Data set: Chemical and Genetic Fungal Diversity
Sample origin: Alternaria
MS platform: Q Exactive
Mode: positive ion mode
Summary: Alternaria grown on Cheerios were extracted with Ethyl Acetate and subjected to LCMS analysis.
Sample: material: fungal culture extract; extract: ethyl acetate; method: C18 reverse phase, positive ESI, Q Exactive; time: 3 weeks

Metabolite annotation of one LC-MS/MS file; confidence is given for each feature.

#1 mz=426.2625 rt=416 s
strong (>30%): 157.1007 [C12H13+] 214.1067 [C10H16NO4+]
medium (5-30%): 69.0698 [C5H9+] 81.0697 [C6H9+] 95.0853 [C7H11+] 170.1170 [C9H16NO2+] 173.0956 196.0961 [C10H14NO3+] 215.1101 229.1580 336.1946 [C22H26NO2+ (C4H10O2 lost)] 349.2511 354.2050 [C22H28NO3+ (C4H8O lost)] 367.2617 390.2413 [C26H32NO2+ (2 H2O lost)] 408.2516 [C26H34NO3+ (H2O lost)] 426.2621 [precursor]
weak (<5%): 109.1009 [C8H13+] 119.0852 [C9H11+] 123.1164 159.1163 [C12H15+] 325.1761
Which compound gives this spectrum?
Level 3: related to the [M+H]+ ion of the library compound, CCC(C)c1c(O)c(C(=O)C2C3C(C)CC(C)CC3C=CC2C2(C)OC2C)c(O)n1C, with -H4 (-4.0313 Da). Formula C26H35NO4, [M+H]+. The formula is firmer than the structure.

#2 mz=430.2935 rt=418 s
strong (>30%): 196.1327 [C11H18NO2+] 214.1067 [C10H16NO4+] 412.2832 [C26H38NO3+ (H2O lost)]
medium (5-30%): 161.1320 [C12H17+] 170.1170 [C9H16NO2+] 182.1170 [C10H16NO2+] 196.0962 [C10H14NO3+] 215.1101 217.1580 [C15H21O+] 224.1638 [C13H22NO2+] 243.1735 [C17H23O+] 271.2048 [C19H27O+] 384.2885 [C25H38NO2+ (CH2O2 lost)] 394.2728 [C26H36NO2+ (2 H2O lost)] 413.2893 430.2969 [precursor]
weak (<5%): 225.1633 [C17H21+] 253.1943 [C19H25+] 340.2255 [C22H30NO2+ (C4H10O2 lost)]
Which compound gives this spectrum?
Ion formula C26H40NO4+; adduct and structure open.

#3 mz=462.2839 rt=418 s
strong (>30%): 161.1320 [C12H17+] 214.1067 [C10H16NO4+] 416.2781 [C25H38NO4+ (CH2O2 lost)] 417.2814
medium (5-30%): 69.0698 [C5H9+] 95.0853 [C7H11+] 105.0697 [C8H9+] 112.0389 [C5H6NO2+] 119.0854 [C9H11+] 121.0644 [C8H9O+] 145.0975 147.1163 [C11H15+] 149.0957 [C10H13O+] 156.1016 [C8H14NO2+] 159.1164 [C12H15+] 163.1113 [C11H15O+] 170.1170 [C9H16NO2+] 231.1737 [C16H23O+] 261.1843 [C17H25O2+] 275.2355 [C19H31O+] 426.2616 [C26H36NO4+ (2 H2O lost)] 444.2693
What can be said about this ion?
Likely formula C26H39NO6 ([M+H]+, ion C26H40NO6+).

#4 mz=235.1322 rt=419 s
strong (>30%): 163.1476 [C12H19+ (C2O3 lost)] 179.1061 [C11H15O2+ (C3H4O lost)] 235.1333 [precursor]
medium (5-30%): 57.0692 [C4H9+] 107.0852 [C8H11+] 119.0852 [C9H11+] 139.0385 [C7H7O3+ (C7H12 lost)] 142.0773 [C11H10+•] 147.1164 [C11H15+ (C3H4O3 lost)] 157.1007 [C12H13+ (C2H6O3 lost)] 159.1164 [C12H15+ (C2H4O3 lost)] 161.0956 [C11H13O+ (C3H6O2 lost)] 175.0750 [C11H11O2+ (C3H8O lost)] 175.1112 [C12H15O+ (C2H4O2 lost)] 185.0956 [C13H13O+ (CH6O2 lost)] 189.0906 [C12H13O2+ (C2H6O lost)] 189.1267 [C13H17O+ (CH2O2 lost)] 191.0697 [C11H11O3+ (C3H8 lost)] 193.1218 [C12H17O2+ (C2H2O lost)] 203.1060 [C13H15O2+ (CH4O lost)] 217.0853 217.1944
What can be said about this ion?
Ion formula C14H19O3+; adduct and structure open.

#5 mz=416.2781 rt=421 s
strong (>30%): 416.2782 [precursor]
medium (5-30%): 58.0653 [C3H8N+] 69.0698 [C5H9+] 86.0962 [C5H12N+] 95.0853 [C7H11+] 105.0696 [C8H9+] 119.0852 [C9H11+] 147.1164 [C11H15+] 156.1015 [C8H14NO2+] 161.1320 [C12H17+] 168.1014 [C9H14NO2+] 170.1171 [C9H16NO2+] 182.1171 [C10H16NO2+] 200.0912 [C9H14NO4+] 214.1067 [C10H16NO4+] 380.2586 [C25H34NO2+ (2 H2O lost)] 398.2690 [C25H36NO3+ (H2O lost)]
weak (<5%): 100.1118 [C6H14N+] 107.0853 [C8H11+] 109.1008 [C8H13+] 145.1007 [C11H13+] 243.1736 [C17H23O+]
Best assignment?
Ion formula C25H38NO4+; adduct and structure open.

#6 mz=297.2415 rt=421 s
strong (>30%): 71.0854 [C5H11+] 81.0697 [C6H9+] 95.0852 [C7H11+] 99.0801 [C6H11O+] 147.1164 [C11H15+] 279.2309 [C18H31O2+ (H2O lost)]
medium (5-30%): 57.0700 [C4H9+] 67.0541 [C5H7+] 69.0698 [C5H9+] 83.0853 [C6H11+] 93.0697 [C7H9+] 107.0852 [C8H11+] 109.1009 [C8H13+] 121.1008 123.1164 [C9H15+] 135.1165 [C10H15+] 153.1268 [C10H17O+] 163.1476 [C12H19+] 165.1269 [C11H17O+] 169.1217 [C10H17O2+] 243.2099 [C18H27+ (3 H2O lost)] 261.2205 [C18H29O+ (2 H2O lost)]
Best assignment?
Ion formula C18H33O3+; adduct and structure open.

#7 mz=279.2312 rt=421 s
strong (>30%): 67.0542 [C5H7+] 71.0854 [C5H11+] 81.0697 [C6H9+] 95.0853 [C7H11+] 99.0802 [C6H11O+] 109.1009 [C8H13+] 147.1164 [C11H15+] 149.0229 279.2309 [precursor]
medium (5-30%): 69.0698 [C5H9+] 83.0853 [C6H11+] 93.0697 [C7H9+] 107.0853 [C8H11+] 121.1008 123.1165 [C9H15+] 135.1164 [C10H15+] 137.1321 [C10H17+] 163.1476 [C12H19+] 165.1269 [C11H17O+] 181.1582 [C12H21O+ (C6H10O lost)] 243.2101 [C18H27+ (2 H2O lost)] 261.2205 [C18H29O+ (H2O lost)]
Annotation?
Ion formula C18H31O2+; adduct and structure open. Class: Fatty Acyls. May be an in-source fragment of 6.

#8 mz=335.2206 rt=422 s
strong (>30%): 105.0696 [C8H9+] 161.1321 [C12H17+] 169.1007 [C13H13+] 189.1268 [C13H17O+] 215.1789 [C16H23+] 239.1787 [C18H23+ (C2H8O4 lost)] 243.1738 [C17H23O+ (C3H8O3 lost)] 257.1892 [C18H25O+ (C2H6O3 lost)] 261.1844 [C17H25O2+ (C3H6O2 lost)] 285.1843 [C19H25O2+ (CH6O2 lost)] 317.2097 [C20H29O3+ (H2O lost)]
medium (5-30%): 81.0697 [C6H9+] 95.0854 [C7H11+] 107.0853 [C8H11+] 109.1009 [C8H13+] 119.0853 [C9H11+] 121.1008 145.1010 [C11H13+] 147.1164 [C11H15+] 163.1476 [C12H19+] 187.1114 [C13H15O+] 225.1635 [C17H21+]
Annotation?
Likely formula C20H30O4 ([M+H]+, ion C20H31O4+).

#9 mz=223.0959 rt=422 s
strong (>30%): 111.0438 [C6H7O2+] 181.0854 [C10H13O3+ (C2H2O lost)] 223.0957 [precursor]
medium (5-30%): 81.0697 [C6H9+] 95.0853 [C7H11+] 113.9634 135.0437 [C8H7O2+ (C4H8O2 lost)] 141.9583 145.0644 [C10H9O+ (C2H6O3 lost)] 147.0802 [C10H11O+ (C2H4O3 lost)] 149.0230 [C8H5O3+ (C4H10O lost)] 155.9742 159.9687 163.0749 [C10H11O2+ (C2H4O2 lost)] 173.0592 [C11H9O2+ (CH6O2 lost)] 177.0903 [C11H13O2+ (CH2O2 lost)] 179.1064 [C11H15O2+ (CO2 lost)] 182.9847 183.1375 191.0696 [C11H11O3+ (CH4O lost)] 200.9719 205.0853 [C12H13O3+ (H2O lost)]
What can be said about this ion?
Likely formula C12H14O4 ([M+H]+, ion C12H15O4+).

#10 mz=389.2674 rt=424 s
strong (>30%): 81.0697 [C6H9+] 95.0853 [C7H11+] 109.1009 [C8H13+] 135.0437 [C8H7O2+] 153.0542 [C8H9O3+]
medium (5-30%): 67.0542 [C5H7+] 69.0698 [C5H9+] 79.0541 [C6H7+] 83.0853 [C6H11+] 93.0696 [C7H9+] 105.0697 [C8H9+] 107.0489 [C7H7O+] 107.0852 [C8H11+] 109.0645 [C7H9O+] 119.0852 [C9H11+] 121.1008 123.1165 [C9H15+] 133.1009 [C10H13+] 135.1165 [C10H15+] 155.0699 [C8H11O3+] 235.2050 [C16H27O+] 329.2464 [C22H33O2+ (C2H4O2 lost)]
Annotation?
Ion formula C24H37O4+; adduct and structure open.

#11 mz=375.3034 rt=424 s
strong (>30%): 69.0698 [C5H9+] 375.3031 [precursor]
medium (5-30%): 57.0700 [C4H9+] 83.0853 [C6H11+] 157.1007 [C12H13+] 195.1163 [C15H15+] 209.1318 [C16H17+] 223.1474 [C17H19+] 235.1473 [C18H19+] 249.1630 [C19H21+] 250.1703 [C19H22+•] 251.1783 [C19H23+]
weak (<5%): 55.0544 [C4H7+] 81.0697 [C6H9+] 95.0853 [C7H11+] 109.1008 [C8H13+] 197.1319 [C15H17+] 207.1160 [C16H15+] 211.1474 [C16H19+] 221.1318 [C17H17+] 234.1394 291.2100 [C22H27+ (C6H12 lost)]
Which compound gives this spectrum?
Ion formula C28H39+; adduct and structure open.

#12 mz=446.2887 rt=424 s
strong (>30%): 214.1067 [C10H16NO4+] 243.1736 [C17H23O+] 428.2779 [C26H38NO4+ (H2O lost)] 446.2885 [precursor]
medium (5-30%): 98.0962 [C6H12N+] 100.0390 [C4H6NO2+] 105.0696 [C8H9+] 119.0852 [C9H11+] 138.0182 [C6H4NO3+] 145.1008 [C11H13+] 161.1319 [C12H17+] 168.1014 [C9H14NO2+] 186.1119 [C9H16NO3+] 187.1476 [C14H19+] 196.1328 [C11H18NO2+] 212.0912 [C10H14NO4+] 215.1789 [C16H23+] 230.1016 [C10H16NO5+] 244.1770 400.2831 [C25H38NO3+ (CH2O2 lost)] 410.2678 [C26H36NO3+ (2 H2O lost)] 429.2814
Which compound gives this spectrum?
Ion formula C26H40NO5+; adduct and structure open.

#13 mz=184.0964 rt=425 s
strong (>30%): 125.0593 [C7H9O2+ (C2H5NO lost)] 139.0750 [C8H11O2+ (CH3NO lost)] 184.0961 [precursor]
medium (5-30%): 71.0126 [C3H3O2+] 81.0696 [C6H9+] 97.0645 [C6H9O+ (C3H5NO2 lost)] 121.1008 142.0493 [C6H8NO3+ (C3H6 lost)] 157.0855 [C8H13O3+ (HCN lost)] 166.0856 [C9H12NO2+ (H2O lost)] 167.0698 [C9H11O3+ (NH3 lost)]
weak (<5%): 67.0541 [C5H7+] 72.0806 [C4H10N+] 83.0489 [C5H7O+] 93.0696 [C7H9+ (C2H5NO3 lost)] 95.0852 [C7H11+ (C2H3NO3 lost)] 111.0801 [C7H11O+ (C2H3NO2 lost)] 121.0645 [C8H9O+ (CH5NO2 lost)] 123.0437 [C7H7O2+ (C2H7NO lost)] 124.0753 [C7H10NO+ (C2H4O2 lost)] 142.0859 [C7H12NO2+ (C2H2O lost)] 167.1059
Which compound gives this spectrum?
Likely formula C9H13NO3 ([M+H]+, ion C9H14NO3+).
Candidates for C9H13NO3 [M+H]+, with the chance of each: 3-Aipta, CC(=O)C1=C(O)C(C(C)C)NC1=O, p=0.15; none of these, p=0.85

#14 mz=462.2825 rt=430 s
strong (>30%): 161.1320 [C12H17+] 214.1067 [C10H16NO4+] 243.1737 [C17H23O+] 372.2157 [C22H30NO4+ (C4H10O2 lost)] 444.2727 [C26H38NO5+ (H2O lost)]
medium (5-30%): 98.0962 [C6H12N+] 105.0697 [C8H9+] 109.1009 [C8H13+] 119.0852 [C9H11+] 147.1164 [C11H15+] 171.1164 [C13H15+] 189.1269 [C13H17O+] 215.1788 [C16H23+] 241.1581 [C17H21O+] 261.1844 [C17H25O2+] 283.1685 [C19H23O2+] 285.1841 [C19H25O2+] 318.1691 [C18H24NO4+] 373.2190 390.2262 [C22H32NO5+ (C4H8O lost)] 426.2617 [C26H36NO4+ (2 H2O lost)] 462.2827 [precursor]
Identity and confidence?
Ion formula C26H40NO6+; adduct and structure open.

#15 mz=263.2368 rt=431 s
strong (>30%): 67.0541 [C5H7+] 81.0696 [C6H9+] 95.0852 [C7H11+] 109.1008 [C8H13+] 263.2361 [precursor]
medium (5-30%): 69.0697 [C5H9+] 79.0540 [C6H7+] 83.0852 [C6H11+] 93.0696 [C7H9+] 107.0852 [C8H11+] 119.0852 [C9H11+] 121.1008 123.1164 [C9H15+] 133.1008 [C10H13+] 135.1164 [C10H15+] 137.1321 [C10H17+] 147.1163 [C11H15+] 149.1320 [C11H17+] 161.1319 [C12H17+] 163.1476 [C12H19+] 175.1476 [C13H19+ (C5H12O lost)] 245.2256 [C18H29+ (H2O lost)]
Identity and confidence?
Ion formula C18H31O+; adduct and structure open. Class: Fatty Acyls.

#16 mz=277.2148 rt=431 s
strong (>30%): 95.0853 [C7H11+] 107.0853 [C8H11+] 163.1476 [C12H19+] 217.1945 [C16H25+ (C2H4O2 lost)] 277.2155 [precursor]
medium (5-30%): 67.0542 [C5H7+] 81.0697 [C6H9+] 93.0697 [C7H9+] 105.0696 [C8H9+] 109.1009 [C8H13+] 119.0852 [C9H11+] 121.1009 123.1164 [C9H15+] 135.1164 [C10H15+] 145.1009 [C11H13+] 147.1165 [C11H15+] 161.1321 [C12H17+] 187.1476 [C14H19+ (C4H10O2 lost)] 205.1581 [C14H21O+ (C4H8O lost)] 235.1689 [C15H23O2+ (C3H6 lost)] 241.1944 [C18H25+ (2 H2O lost)] 259.2049 [C18H27O+ (H2O lost)]
Best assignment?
Ion formula C18H29O2+; adduct and structure open.

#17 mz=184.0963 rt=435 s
strong (>30%): 125.0594 [C7H9O2+ (C2H5NO lost)] 139.0750 [C8H11O2+ (CH3NO lost)] 184.0962 [precursor]
medium (5-30%): 81.0697 [C6H9+] 97.0645 [C6H9O+ (C3H5NO2 lost)] 121.1009 142.0493 [C6H8NO3+ (C3H6 lost)] 157.0855 [C8H13O3+ (HCN lost)] 166.0855 [C9H12NO2+ (H2O lost)] 167.0697 [C9H11O3+ (NH3 lost)]
weak (<5%): 67.0542 [C5H7+] 72.0806 [C4H10N+] 83.0489 [C5H7O+] 93.0696 [C7H9+ (C2H5NO3 lost)] 111.0802 [C7H11O+ (C2H3NO2 lost)] 113.1069 121.0645 [C8H9O+ (CH5NO2 lost)] 123.0437 [C7H7O2+ (C2H7NO lost)] 124.0754 [C7H10NO+ (C2H4O2 lost)] 141.0542 [C7H9O3+ (C2H5N lost)] 142.0858 [C7H12NO2+ (C2H2O lost)] 167.1063
Annotation?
Likely formula C9H13NO3 ([M+H]+, ion C9H14NO3+).
Candidates for C9H13NO3 [M+H]+, with the chance of each: 3-Aipta, CC(=O)C1=C(O)C(C(C)C)NC1=O, p=0.15; none of these, p=0.85

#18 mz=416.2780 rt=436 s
strong (>30%): 95.0852 [C7H11+] 156.1014 [C8H14NO2+] 161.1319 [C12H17+] 172.0962 [C8H14NO3+] 200.0911 [C9H14NO4+] 214.1066 [C10H16NO4+] 245.1892 [C17H25O+] 398.2684 [C25H36NO3+ (H2O lost)]
medium (5-30%): 58.0652 [C3H8N+] 107.0852 [C8H11+] 109.1008 [C8H13+] 119.0851 [C9H11+] 123.1164 [C9H15+] 134.0960 [C9H12N+] 147.1163 [C11H15+] 168.1013 [C9H14NO2+] 170.1170 [C9H16NO2+] 217.1942 [C16H25+] 243.1733 [C17H23O+] 344.2209 [C21H30NO3+ (C4H8O lost)] 380.2575 [C25H34NO2+ (2 H2O lost)] 416.2799 [precursor]
Annotation?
Likely formula C25H37NO4 ([M+H]+, ion C25H38NO4+).
Candidates for C25H37NO4 [M+H]+, with the chance of each: CC1CC(C)C2C(C=CC(C3(C)OC3C)C2C(=O)C2=C(O)C(C(C)C)N(C)C2=O)C1, p=0.16; none of these, p=0.84

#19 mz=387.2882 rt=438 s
strong (>30%): 81.0697 [C6H9+] 93.0696 [C7H9+] 95.0853 [C7H11+] 107.0852 [C8H11+] 109.1009 [C8H13+] 119.0852 [C9H11+] 121.1009 133.1008 [C10H13+] 135.1165 [C10H15+] 145.1008 [C11H13+] 147.1163 [C11H15+] 159.1163 [C12H15+] 161.1319 [C12H17+] 173.1320 [C13H17+] 214.1068 341.2827 [C24H37O+ (CH2O2 lost)] 369.2780 [C25H37O2+ (H2O lost)] 387.2906 [precursor]
medium (5-30%): 123.1165 [C9H15+] 149.1321 [C11H17+] 187.1476 [C14H19+] 351.2670 [C25H35O+ (2 H2O lost)]
Identity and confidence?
Ion formula C25H39O3+; adduct and structure open.

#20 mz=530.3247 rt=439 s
strong (>30%): 107.0489 [C7H7O+] 216.0650 [C12H10NO3+] 229.1944 [C17H25+] 255.1736 [C18H23O+] 311.2359 [C22H31O+] 444.2518 [C29H34NO3+ (C5H10O lost)] 512.3147 [C34H42NO3+ (H2O lost)] 530.3236 [precursor]
medium (5-30%): 95.0854 [C7H11+] 107.0854 [C8H11+] 119.0852 [C9H11+] 121.1008 133.1007 [C10H13+] 136.0615 185.1726 227.1787 [C17H23+] 338.2103 [C22H28NO2+] 362.2594 [C26H34O+•] 445.2377 [C29H33O4+ (C5H11N lost)] 462.2623 [C29H36NO4+ (C5H8 lost)] 469.3087 [C33H41O2+ (CH3NO2 lost)] 513.3083
What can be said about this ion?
Ion formula C34H44NO4+; adduct and structure open.
